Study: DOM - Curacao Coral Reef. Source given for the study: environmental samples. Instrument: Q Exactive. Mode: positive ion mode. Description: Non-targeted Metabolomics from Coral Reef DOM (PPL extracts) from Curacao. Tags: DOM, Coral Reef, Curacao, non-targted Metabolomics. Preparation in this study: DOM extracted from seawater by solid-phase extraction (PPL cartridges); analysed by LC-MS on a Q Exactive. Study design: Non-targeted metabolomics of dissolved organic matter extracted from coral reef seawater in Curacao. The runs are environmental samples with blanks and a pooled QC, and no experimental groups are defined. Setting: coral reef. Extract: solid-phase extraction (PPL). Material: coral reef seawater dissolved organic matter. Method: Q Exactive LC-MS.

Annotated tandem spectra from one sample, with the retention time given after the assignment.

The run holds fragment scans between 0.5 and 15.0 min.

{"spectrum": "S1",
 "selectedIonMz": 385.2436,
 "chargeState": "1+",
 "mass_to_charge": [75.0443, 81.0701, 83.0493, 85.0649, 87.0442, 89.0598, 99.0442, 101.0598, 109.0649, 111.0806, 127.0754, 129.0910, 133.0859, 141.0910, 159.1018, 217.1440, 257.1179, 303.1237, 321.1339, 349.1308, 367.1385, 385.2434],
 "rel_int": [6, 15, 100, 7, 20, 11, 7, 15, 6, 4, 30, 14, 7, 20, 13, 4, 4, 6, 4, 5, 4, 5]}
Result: Ion C17H37O9+, likely [M+H]+ of C17H36O9; structure open. It comes off at 4.0 min.
Fragment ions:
- m/z 385.2434 precursor
- m/z 159.1018 C8H15O3+
- m/z 141.0910 C8H13O2+
- m/z 133.0859 C6H13O3+
- m/z 129.0910 C7H13O2+
- m/z 127.0754 C7H11O2+
- m/z 109.0649 C7H9O+
- m/z 101.0598 C5H9O2+
- m/z 99.0442 C5H7O2+
- m/z 89.0598 C4H9O2+
- m/z 87.0442 C4H7O2+
- m/z 85.0649 C5H9O+
- m/z 83.0493 C5H7O+
- m/z 81.0701 C6H9+
- m/z 75.0443 C3H7O2+

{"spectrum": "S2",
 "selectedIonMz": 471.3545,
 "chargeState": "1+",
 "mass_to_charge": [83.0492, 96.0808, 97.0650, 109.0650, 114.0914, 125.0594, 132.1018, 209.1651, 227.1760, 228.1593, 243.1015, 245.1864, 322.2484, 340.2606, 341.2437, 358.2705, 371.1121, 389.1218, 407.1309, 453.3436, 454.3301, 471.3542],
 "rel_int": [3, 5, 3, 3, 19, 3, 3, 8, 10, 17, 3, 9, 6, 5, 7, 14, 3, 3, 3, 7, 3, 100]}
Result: Ion C24H47N4O5+, likely [M+H]+ of C24H46N4O5; structure open. It comes off at 4.0 min.
Candidates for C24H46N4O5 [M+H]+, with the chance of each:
- NCCCCCC(=O)NCCCCCC(=O)NCCCCCC(=O)NCCCCCC(=O)O 53%
- something else 47%
Fragment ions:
- m/z 471.3542 precursor
- m/z 453.3436 C24H45N4O4+ (loss of H2O)
- m/z 358.2705 C18H36N3O4+
- m/z 341.2437 C18H33N2O4+
- m/z 322.2484 C18H32N3O2+
- m/z 245.1864 C12H25N2O3+
- m/z 243.1015 C15H15O3+
- m/z 228.1593 C12H22NO3+
- m/z 227.1760 C12H23N2O2+
- m/z 209.1651 C12H21N2O+
- m/z 132.1018 C6H14NO2+
- m/z 125.0594 C7H9O2+
- m/z 114.0914 C6H12NO+
- m/z 109.0650 C7H9O+
- m/z 97.0650 C6H9O+
- m/z 96.0808 C6H10N+
- m/z 83.0492 C5H7O+

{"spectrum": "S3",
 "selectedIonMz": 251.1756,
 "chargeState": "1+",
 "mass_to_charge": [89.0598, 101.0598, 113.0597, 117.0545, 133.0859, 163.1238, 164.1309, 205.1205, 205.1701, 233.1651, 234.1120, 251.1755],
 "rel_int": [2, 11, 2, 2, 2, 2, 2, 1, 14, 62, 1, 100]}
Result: Ion C14H23N2O2+, likely [M+H]+ of C14H22N2O2; structure open. It comes off at 4.1 min.
Fragment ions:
- m/z 251.1755 precursor
- m/z 233.1651 C14H21N2O+ (loss of H2O)
- m/z 205.1701 C13H21N2+ (loss of CH2O2)
- m/z 101.0598 C5H9O2+

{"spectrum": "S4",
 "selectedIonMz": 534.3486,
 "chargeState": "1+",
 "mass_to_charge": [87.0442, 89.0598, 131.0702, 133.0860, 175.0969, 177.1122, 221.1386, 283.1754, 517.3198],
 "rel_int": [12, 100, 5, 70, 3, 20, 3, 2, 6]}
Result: Ion C23H52NO12+, likely [M+NH4]+ of C23H48O12; structure open. Class: Organooxygen compounds. It comes off at 4.7 min.
Candidates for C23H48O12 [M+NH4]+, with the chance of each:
- CC(O)COCCOCCOCCOCCOCCOCCOCCOCCOCCOCCO 30%
- COCCOCCOCCOCCOCCOCCOCCOCCOCCOCCOCCO 28%
- OCCCOCCOCCOCCOCCOCCOCCOCCOCCOCCOCCO 12%
- CC(CO)OCCOCCOCCOCCOCCOCCOCCOCCOCCOCCO (in silico) 3%
- something else 27%
Fragment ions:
- m/z 177.1122 C8H17O4+
- m/z 133.0860 C6H13O3+
- m/z 131.0702 C6H11O3+
- m/z 89.0598 C4H9O2+
- m/z 87.0442 C4H7O2+

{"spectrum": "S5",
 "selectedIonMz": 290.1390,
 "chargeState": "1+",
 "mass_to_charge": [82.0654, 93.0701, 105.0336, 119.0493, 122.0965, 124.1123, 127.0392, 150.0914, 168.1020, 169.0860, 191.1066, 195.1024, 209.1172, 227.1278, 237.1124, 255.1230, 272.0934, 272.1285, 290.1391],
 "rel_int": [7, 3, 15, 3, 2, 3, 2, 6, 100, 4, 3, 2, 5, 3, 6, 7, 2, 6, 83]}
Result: Level 3: C16H19NO4 | [M+H]+ | Benzoylecgonine or isomer | CN1C2CCC1C(C(=O)O)C(OC(=O)c1ccccc1)C2. Class: Benzene and substituted derivatives. It comes off at 4.1 min.
Fragment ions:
- m/z 290.1391 precursor
- m/z 272.1285 C16H18NO3+ (loss of H2O)
- m/z 168.1020 C9H14NO2+
- m/z 150.0914 C9H12NO+
- m/z 124.1123 C8H14N+
- m/z 122.0965 C8H12N+
- m/z 119.0493 C8H7O+
- m/z 105.0336 C7H5O+
- m/z 93.0701 C7H9+
- m/z 82.0654 C5H8N+

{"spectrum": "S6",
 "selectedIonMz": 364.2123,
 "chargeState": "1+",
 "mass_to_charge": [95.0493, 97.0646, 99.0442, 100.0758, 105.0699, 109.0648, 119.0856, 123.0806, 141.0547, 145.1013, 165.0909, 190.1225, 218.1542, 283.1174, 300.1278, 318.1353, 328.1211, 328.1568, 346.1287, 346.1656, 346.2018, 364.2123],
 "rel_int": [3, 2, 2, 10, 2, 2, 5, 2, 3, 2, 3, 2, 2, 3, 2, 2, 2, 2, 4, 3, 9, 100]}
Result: Composition C20H30NO5+; not identified further. It comes off at 4.4 min.
Fragment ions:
- m/z 364.2123 precursor
- m/z 346.2018 C20H28NO4+ (loss of H2O)
- m/z 218.1542 C14H20NO+
- m/z 190.1225 C12H16NO+
- m/z 165.0909 C10H13O2+
- m/z 145.1013 C11H13+
- m/z 141.0547 C7H9O3+
- m/z 123.0806 C8H11O+
- m/z 119.0856 C9H11+
- m/z 109.0648 C7H9O+
- m/z 105.0699 C8H9+
- m/z 100.0758 C5H10NO+
- m/z 99.0442 C5H7O2+
- m/z 97.0646 C6H9O+
- m/z 95.0493 C6H7O+

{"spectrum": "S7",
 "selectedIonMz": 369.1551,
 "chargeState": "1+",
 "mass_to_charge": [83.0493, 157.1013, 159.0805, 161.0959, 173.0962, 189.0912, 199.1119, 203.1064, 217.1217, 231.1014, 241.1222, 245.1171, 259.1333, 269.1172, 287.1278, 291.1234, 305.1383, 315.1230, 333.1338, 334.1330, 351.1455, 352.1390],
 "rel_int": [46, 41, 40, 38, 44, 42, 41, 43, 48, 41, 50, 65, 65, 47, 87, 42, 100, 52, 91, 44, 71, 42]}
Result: Ion C18H25O8+, likely [M+H]+ of C18H24O8; structure open. It comes off at 4.5 min.
Fragment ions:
- m/z 333.1338 C18H21O6+ (loss of 2 H2O)
- m/z 315.1230 C18H19O5+ (loss of 3 H2O)
- m/z 305.1383 C17H21O5+ (loss of CH2O2 + H2O)
- m/z 291.1234 C16H19O5+ (loss of C2H6O3)
- m/z 287.1278 C17H19O4+ (loss of CH6O4)
- m/z 269.1172 C17H17O3+
- m/z 259.1333 C16H19O3+
- m/z 245.1171 C15H17O3+
- m/z 241.1222 C16H17O2+
- m/z 231.1014 C14H15O3+
- m/z 217.1217 C14H17O2+
- m/z 203.1064 C13H15O2+
- m/z 199.1119 C14H15O+
- m/z 189.0912 C12H13O2+
- m/z 173.0962 C12H13O+
- m/z 161.0959 C11H13O+
- m/z 159.0805 C11H11O+
- m/z 157.1013 C12H13+
- m/z 83.0493 C5H7O+

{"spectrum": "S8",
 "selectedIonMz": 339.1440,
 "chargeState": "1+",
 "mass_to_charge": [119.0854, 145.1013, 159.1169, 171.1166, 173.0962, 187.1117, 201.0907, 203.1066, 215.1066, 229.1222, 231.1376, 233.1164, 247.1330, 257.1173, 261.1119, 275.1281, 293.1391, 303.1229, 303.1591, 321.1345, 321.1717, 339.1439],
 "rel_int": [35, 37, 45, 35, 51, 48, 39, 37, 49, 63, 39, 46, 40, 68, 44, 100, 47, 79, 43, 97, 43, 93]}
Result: Ion C17H23O7+, likely [M+H]+ of C17H22O7; structure open. It comes off at 4.8 min.
Fragment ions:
- m/z 339.1439 precursor
- m/z 303.1229 C17H19O5+ (loss of 2 H2O)
- m/z 293.1391 C16H21O5+ (loss of CH2O2)
- m/z 275.1281 C16H19O4+ (loss of CH2O2 + H2O)
- m/z 261.1119 C15H17O4+ (loss of C2H6O3)
- m/z 257.1173 C16H17O3+ (loss of CH6O4)
- m/z 247.1330 C15H19O3+ (loss of C2H4O4)
- m/z 233.1164 C14H17O3+
- m/z 231.1376 C15H19O2+
- m/z 229.1222 C15H17O2+
- m/z 215.1066 C14H15O2+
- m/z 203.1066 C13H15O2+
- m/z 201.0907 C13H13O2+
- m/z 187.1117 C13H15O+
- m/z 173.0962 C12H13O+
- m/z 171.1166 C13H15+
- m/z 159.1169 C12H15+
- m/z 145.1013 C11H13+
- m/z 119.0854 C9H11+

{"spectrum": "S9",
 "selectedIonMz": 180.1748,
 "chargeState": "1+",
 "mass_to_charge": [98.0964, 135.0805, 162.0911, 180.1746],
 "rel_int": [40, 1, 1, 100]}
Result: Composition C12H22N+; not identified further. It comes off at 3.9 min.
Fragment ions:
- m/z 180.1746 precursor
- m/z 98.0964 C6H12N+ (loss of C6H10)

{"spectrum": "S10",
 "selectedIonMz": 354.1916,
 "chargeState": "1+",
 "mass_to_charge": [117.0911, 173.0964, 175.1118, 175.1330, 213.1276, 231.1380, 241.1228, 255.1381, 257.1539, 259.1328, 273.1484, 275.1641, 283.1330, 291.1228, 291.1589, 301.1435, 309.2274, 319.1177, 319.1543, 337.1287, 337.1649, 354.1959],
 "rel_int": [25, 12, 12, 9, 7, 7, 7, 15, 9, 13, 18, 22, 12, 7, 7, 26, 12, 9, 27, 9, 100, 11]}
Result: Ion C18H28NO6+, likely [M+NH4]+ of C18H24O6; structure open. It comes off at 5.4 min.
Fragment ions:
- m/z 337.1649 C18H25O6+ (loss of NH3)
- m/z 319.1543 C18H23O5+ (loss of H2O + NH3)
- m/z 301.1435 C18H21O4+ (loss of 2 H2O + NH3)
- m/z 291.1589 C17H23O4+ (loss of CH5NO2)
- m/z 291.1228 C16H19O5+ (loss of C2H9NO)
- m/z 283.1330 C18H19O3+ (loss of H9NO3)
- m/z 275.1641 C17H23O3+ (loss of CH5NO3)
- m/z 273.1484 C17H21O3+ (loss of CH7NO3)
- m/z 259.1328 C16H19O3+ (loss of C2H9NO3)
- m/z 257.1539 C17H21O2+ (loss of CH7NO4)
- m/z 255.1381 C17H19O2+ (loss of CH9NO4)
- m/z 241.1228 C16H17O2+
- m/z 231.1380 C15H19O2+
- m/z 213.1276 C15H17O+
- m/z 175.1330 C9H19O3+
- m/z 175.1118 C12H15O+
- m/z 173.0964 C12H13O+
- m/z 117.0911 C6H13O2+

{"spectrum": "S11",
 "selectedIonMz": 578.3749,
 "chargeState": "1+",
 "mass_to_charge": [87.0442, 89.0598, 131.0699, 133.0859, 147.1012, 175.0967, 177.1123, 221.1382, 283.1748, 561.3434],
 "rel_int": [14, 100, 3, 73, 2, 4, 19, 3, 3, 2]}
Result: Ion C25H56NO13+, likely [M+NH4]+ of C25H52O13; structure open. It comes off at 4.8 min.
Candidates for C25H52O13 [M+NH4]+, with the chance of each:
- COCCOCCOCCOCCOCCOCCOCCOCCOCCOCCOCCOCCO 30%
- CC(O)COCCOCCOCCOCCOCCOCCOCCOCCOCCOCCOCCO 13%
- OCCCOCCOCCOCCOCCOCCOCCOCCOCCOCCOCCOCCO (in silico) 4%
- something else 53%
Fragment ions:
- m/z 177.1123 C8H17O4+
- m/z 133.0859 C6H13O3+
- m/z 89.0598 C4H9O2+
- m/z 87.0442 C4H7O2+

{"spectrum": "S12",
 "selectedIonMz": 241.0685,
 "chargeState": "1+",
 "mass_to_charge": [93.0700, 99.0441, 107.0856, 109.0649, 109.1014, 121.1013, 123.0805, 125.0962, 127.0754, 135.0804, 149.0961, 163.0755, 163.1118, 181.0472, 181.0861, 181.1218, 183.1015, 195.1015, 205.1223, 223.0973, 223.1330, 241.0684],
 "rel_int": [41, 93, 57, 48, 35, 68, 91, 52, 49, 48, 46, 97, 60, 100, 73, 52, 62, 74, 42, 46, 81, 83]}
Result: Ion C9H14NaO6+, likely [M+Na]+ of C9H14O6; structure open. It comes off at 5.0 min.
Candidates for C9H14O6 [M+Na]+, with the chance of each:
- triacetin, CC(=O)OCC(COC(C)=O)OC(C)=O 19%
- 1,1-diacetyloxypropan-2-yl acetate, CC(=O)OC(C)C(OC(C)=O)OC(C)=O 8%
- something else 73%
Fragment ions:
- m/z 241.0684 precursor
- m/z 181.0472 C7H10NaO4+ (loss of C2H4O2)
- m/z 127.0754 C7H11O2+
- m/z 123.0805 C8H11O+
- m/z 109.0649 C7H9O+
- m/z 99.0441 C5H7O2+
- m/z 93.0700 C7H9+

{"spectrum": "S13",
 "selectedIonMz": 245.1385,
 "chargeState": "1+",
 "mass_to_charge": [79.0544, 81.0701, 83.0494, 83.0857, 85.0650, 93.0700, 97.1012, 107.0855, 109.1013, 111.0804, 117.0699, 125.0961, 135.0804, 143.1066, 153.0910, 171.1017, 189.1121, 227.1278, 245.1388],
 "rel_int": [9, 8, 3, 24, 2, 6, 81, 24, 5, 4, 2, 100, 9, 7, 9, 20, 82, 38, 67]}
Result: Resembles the [M+H]+ spectrum of Diethyl 2-methyl-3-oxosuccinate (CCOC(=O)C(=O)C(C)C(=O)OCC, m/z 203.0914); the precursor differs by +C3H6. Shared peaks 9, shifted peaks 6. Likely C12H20O5, observed as [M+H]+. The scaffold is a hypothesis. It comes off at 5.0 min.
Fragment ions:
- m/z 245.1388 precursor
- m/z 189.1121 C9H17O4+ (loss of C3H4O)
- m/z 171.1017 C9H15O3+ (loss of C3H6O2)
- m/z 153.0910 C9H13O2+ (loss of C3H8O3)
- m/z 135.0804 C9H11O+
- m/z 125.0961 C8H13O+
- m/z 111.0804 C7H11O+
- m/z 109.1013 C8H13+
- m/z 107.0855 C8H11+
- m/z 97.1012 C7H13+
- m/z 93.0700 C7H9+
- m/z 83.0857 C6H11+
- m/z 81.0701 C6H9+
- m/z 79.0544 C6H7+

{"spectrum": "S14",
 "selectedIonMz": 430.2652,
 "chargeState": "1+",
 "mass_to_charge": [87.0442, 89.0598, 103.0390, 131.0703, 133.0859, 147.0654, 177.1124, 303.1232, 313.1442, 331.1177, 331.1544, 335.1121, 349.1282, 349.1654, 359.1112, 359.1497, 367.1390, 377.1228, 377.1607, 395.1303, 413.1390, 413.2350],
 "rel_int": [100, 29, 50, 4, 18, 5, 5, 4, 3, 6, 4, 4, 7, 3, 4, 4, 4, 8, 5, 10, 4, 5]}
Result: Ion C18H40NO10+, likely [M+NH4]+ of C18H36O10; structure open. It comes off at 4.6 min.
Fragment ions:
- m/z 177.1124 C8H17O4+
- m/z 147.0654 C6H11O4+
- m/z 133.0859 C6H13O3+
- m/z 131.0703 C6H11O3+
- m/z 103.0390 C4H7O3+
- m/z 89.0598 C4H9O2+
- m/z 87.0442 C4H7O2+

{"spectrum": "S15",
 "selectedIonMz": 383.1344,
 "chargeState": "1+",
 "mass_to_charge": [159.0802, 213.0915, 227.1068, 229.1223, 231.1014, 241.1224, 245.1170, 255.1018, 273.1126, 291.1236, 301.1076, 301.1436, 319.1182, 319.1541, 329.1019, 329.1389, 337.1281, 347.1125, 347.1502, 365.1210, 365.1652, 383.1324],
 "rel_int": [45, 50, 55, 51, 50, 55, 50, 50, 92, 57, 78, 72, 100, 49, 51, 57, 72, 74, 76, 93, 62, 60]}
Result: Ion C18H23O9+, likely [M+H]+ of C18H22O9; structure open. It comes off at 4.2 min.
Fragment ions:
- m/z 383.1324 precursor
- m/z 347.1125 C18H19O7+ (loss of 2 H2O)
- m/z 337.1281 C17H21O7+ (loss of CH2O2)
- m/z 329.1019 C18H17O6+ (loss of 3 H2O)
- m/z 319.1182 C17H19O6+ (loss of CH2O2 + H2O)
- m/z 301.1076 C17H17O5+ (loss of CH6O4)
- m/z 291.1236 C16H19O5+ (loss of C2H4O4)
- m/z 273.1126 C16H17O4+
- m/z 255.1018 C16H15O3+
- m/z 245.1170 C15H17O3+
- m/z 241.1224 C16H17O2+
- m/z 231.1014 C14H15O3+
- m/z 229.1223 C15H17O2+
- m/z 227.1068 C15H15O2+
- m/z 213.0915 C14H13O2+
- m/z 159.0802 C11H11O+

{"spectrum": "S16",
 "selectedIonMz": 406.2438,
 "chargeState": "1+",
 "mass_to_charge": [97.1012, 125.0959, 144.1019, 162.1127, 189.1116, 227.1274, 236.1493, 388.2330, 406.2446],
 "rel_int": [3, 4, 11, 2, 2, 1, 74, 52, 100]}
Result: Ion C19H36NO8+, likely [M+H]+ of C19H35NO8; structure open. Class: Fatty Acyls. It comes off at 4.6 min.
Fragment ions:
- m/z 406.2446 precursor
- m/z 388.2330 C19H34NO7+ (loss of H2O)
- m/z 236.1493 C10H22NO5+
- m/z 144.1019 C7H14NO2+
- m/z 125.0959 C8H13O+
- m/z 97.1012 C7H13+

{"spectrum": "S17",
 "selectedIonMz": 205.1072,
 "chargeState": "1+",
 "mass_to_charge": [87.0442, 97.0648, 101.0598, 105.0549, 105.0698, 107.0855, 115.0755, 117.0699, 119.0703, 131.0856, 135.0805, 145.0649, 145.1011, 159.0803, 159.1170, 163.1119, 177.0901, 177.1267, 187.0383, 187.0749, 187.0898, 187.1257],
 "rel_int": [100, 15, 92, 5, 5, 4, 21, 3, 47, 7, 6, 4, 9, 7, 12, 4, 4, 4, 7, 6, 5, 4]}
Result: Ion C9H17O5+, likely [M+H]+ of C9H16O5; structure open. It comes off at 4.5 min.
Fragment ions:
- m/z 119.0703 C5H11O3+ (loss of C4H6O2)
- m/z 115.0755 C6H11O2+ (loss of C3H6O3)
- m/z 107.0855 C8H11+ (loss of CH6O5)
- m/z 105.0698 C8H9+
- m/z 105.0549 C4H9O3+
- m/z 101.0598 C5H9O2+
- m/z 97.0648 C6H9O+
- m/z 87.0442 C4H7O2+

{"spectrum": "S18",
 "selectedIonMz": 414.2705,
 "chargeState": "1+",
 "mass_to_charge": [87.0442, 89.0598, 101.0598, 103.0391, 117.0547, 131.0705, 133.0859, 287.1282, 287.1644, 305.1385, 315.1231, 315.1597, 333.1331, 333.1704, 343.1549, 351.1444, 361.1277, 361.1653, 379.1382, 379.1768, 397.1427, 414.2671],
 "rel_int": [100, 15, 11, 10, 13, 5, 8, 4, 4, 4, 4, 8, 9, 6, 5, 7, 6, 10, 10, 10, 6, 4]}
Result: Ion C18H40NO9+, likely [M+NH4]+ of C18H36O9; structure open. It comes off at 5.4 min.
Candidates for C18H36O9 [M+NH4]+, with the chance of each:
- CCOCCOCCOCCOCCOCCOCCOCCC(=O)OC 10%
- CCOC(=O)CCOCCOCCOCCOCCOCCOCCOC 5%
- CC(C)(C)OC(=O)COCCOCCOCCOCCOCCOCCO 3%
- something else 82%
Fragment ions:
- m/z 414.2671 precursor
- m/z 133.0859 C6H13O3+
- m/z 131.0705 C6H11O3+
- m/z 117.0547 C5H9O3+
- m/z 103.0391 C4H7O3+
- m/z 101.0598 C5H9O2+
- m/z 89.0598 C4H9O2+
- m/z 87.0442 C4H7O2+

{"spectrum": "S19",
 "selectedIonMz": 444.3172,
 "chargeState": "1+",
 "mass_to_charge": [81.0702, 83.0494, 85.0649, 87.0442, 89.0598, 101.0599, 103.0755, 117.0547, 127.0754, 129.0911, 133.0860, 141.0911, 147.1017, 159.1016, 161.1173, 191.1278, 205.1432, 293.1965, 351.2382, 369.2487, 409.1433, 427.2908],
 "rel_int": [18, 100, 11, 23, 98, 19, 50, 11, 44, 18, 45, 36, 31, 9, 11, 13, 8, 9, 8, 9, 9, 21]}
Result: Ion C20H46NO9+, likely [M+NH4]+ of C20H42O9; structure open. It comes off at 5.3 min.
Fragment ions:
- m/z 427.2908 C20H43O9+ (loss of NH3)
- m/z 369.2487 C17H37O8+ (loss of C3H9NO)
- m/z 351.2382 C17H35O7+ (loss of C3H11NO2)
- m/z 205.1432 C10H21O4+
- m/z 191.1278 C9H19O4+
- m/z 161.1173 C8H17O3+
- m/z 159.1016 C8H15O3+
- m/z 147.1017 C7H15O3+
- m/z 141.0911 C8H13O2+
- m/z 133.0860 C6H13O3+
- m/z 129.0911 C7H13O2+
- m/z 127.0754 C7H11O2+
- m/z 117.0547 C5H9O3+
- m/z 103.0755 C5H11O2+
- m/z 101.0599 C5H9O2+
- m/z 89.0598 C4H9O2+
- m/z 87.0442 C4H7O2+
- m/z 85.0649 C5H9O+
- m/z 83.0494 C5H7O+
- m/z 81.0702 C6H9+
